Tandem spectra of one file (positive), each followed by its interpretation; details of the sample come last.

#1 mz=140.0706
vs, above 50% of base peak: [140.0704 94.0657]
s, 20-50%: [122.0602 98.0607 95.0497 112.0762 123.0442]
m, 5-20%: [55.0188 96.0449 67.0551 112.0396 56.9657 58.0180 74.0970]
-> Ion formula C7H10NO2+; adduct and structure open. Retention 14 s.

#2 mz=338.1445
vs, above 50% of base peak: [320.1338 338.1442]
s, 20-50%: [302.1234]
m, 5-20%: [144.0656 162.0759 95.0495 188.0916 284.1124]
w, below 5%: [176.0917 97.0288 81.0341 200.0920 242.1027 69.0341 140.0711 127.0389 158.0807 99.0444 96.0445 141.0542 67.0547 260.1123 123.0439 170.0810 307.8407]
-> Likely formula C13H23NO9 ([M+H]+, ion C13H24NO9+). Likely class: Organooxygen compounds. Retention 16 s.
Candidates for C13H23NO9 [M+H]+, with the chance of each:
  9% O=CC(NC1C=C(CO)C(O)C(O)C1O)C(O)C(O)C(O)CO
  4% OCC1=CC(NC2C(O)C(O)COC2(O)CO)C(O)C(O)C1O
  4% OCC1=CC(NC2OC(CO)C(O)C(O)C2O)C(O)C(O)C1O (in silico)
  3% OCC1=CC(NCC2OC(O)C(O)C(O)C2O)C(O)C(O)C1O (in silico)
  80% other

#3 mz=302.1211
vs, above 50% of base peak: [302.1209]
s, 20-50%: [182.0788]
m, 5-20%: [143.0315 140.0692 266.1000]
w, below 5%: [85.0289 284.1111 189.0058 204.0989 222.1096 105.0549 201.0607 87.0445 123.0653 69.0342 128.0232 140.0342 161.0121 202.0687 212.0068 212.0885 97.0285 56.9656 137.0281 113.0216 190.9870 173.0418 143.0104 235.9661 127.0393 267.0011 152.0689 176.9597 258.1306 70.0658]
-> Likely formula C11H21NO7 ([M+Na]+, ion C11H21NNaO7+). Retention 19 s.
Candidates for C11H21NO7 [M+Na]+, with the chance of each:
  12% CC(C)C(NC(C=O)C(O)C(O)C(O)CO)C(=O)O
  5% N-(1-deoxy-fructopyranos-1-yl)-valine betaine, CC(C)C(NCC1(O)OCC(O)C(O)C1O)C(=O)O
  83% other

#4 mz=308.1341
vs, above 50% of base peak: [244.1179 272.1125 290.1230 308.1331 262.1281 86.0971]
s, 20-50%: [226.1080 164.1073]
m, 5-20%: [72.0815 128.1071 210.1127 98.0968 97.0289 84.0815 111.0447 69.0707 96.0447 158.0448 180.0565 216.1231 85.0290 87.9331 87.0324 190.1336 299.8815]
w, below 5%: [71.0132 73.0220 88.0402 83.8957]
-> Level 3: related to the [M+H]+ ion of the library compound, CC(C)(C)C(N)C(=O)OCC(=O)C(O)C(O)C(O)CO, with +O -H2 (+13.9793 Da). That gives C12H21NO8 ([M+H]+). The scaffold is a hypothesis. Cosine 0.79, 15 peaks. Retention 22 s.

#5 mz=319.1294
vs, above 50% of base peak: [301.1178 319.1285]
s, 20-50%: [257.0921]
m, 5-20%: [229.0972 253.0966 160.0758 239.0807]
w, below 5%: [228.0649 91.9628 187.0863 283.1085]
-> Likely formula C16H18N2O5 ([M+H]+, ion C16H19N2O5+). Retention 36 s.

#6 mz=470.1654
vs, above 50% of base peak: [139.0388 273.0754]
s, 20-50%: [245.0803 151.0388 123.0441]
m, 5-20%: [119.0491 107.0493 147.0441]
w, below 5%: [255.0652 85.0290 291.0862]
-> Likely formula C21H24O11 ([M+NH4]+, ion C21H28NO11+). Retention 36 s.

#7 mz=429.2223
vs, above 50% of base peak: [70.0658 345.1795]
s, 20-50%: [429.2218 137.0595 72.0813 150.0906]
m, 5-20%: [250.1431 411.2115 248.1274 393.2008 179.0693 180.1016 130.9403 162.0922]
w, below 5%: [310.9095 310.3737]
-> Likely formula C20H32N2O8 ([M+H]+, ion C20H33N2O8+). Likely class: Phenols. Retention 43 s.
Candidates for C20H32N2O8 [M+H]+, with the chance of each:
  22% COc1cc(CCC(=O)NCCCCNCC(=O)C(O)C(O)C(O)CO)ccc1O (in silico)
  78% other

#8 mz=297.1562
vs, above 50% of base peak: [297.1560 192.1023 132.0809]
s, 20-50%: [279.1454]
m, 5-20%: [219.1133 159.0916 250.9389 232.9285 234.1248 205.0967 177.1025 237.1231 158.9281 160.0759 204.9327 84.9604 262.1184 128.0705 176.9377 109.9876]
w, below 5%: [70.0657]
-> Ion formula probably C13H21N4O4+. Another ion of the same compound would help confirm this. Retention 43 s.

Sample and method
Sample origin: Solanum tuberosum
Mass spectrometer: Orbitrap
Study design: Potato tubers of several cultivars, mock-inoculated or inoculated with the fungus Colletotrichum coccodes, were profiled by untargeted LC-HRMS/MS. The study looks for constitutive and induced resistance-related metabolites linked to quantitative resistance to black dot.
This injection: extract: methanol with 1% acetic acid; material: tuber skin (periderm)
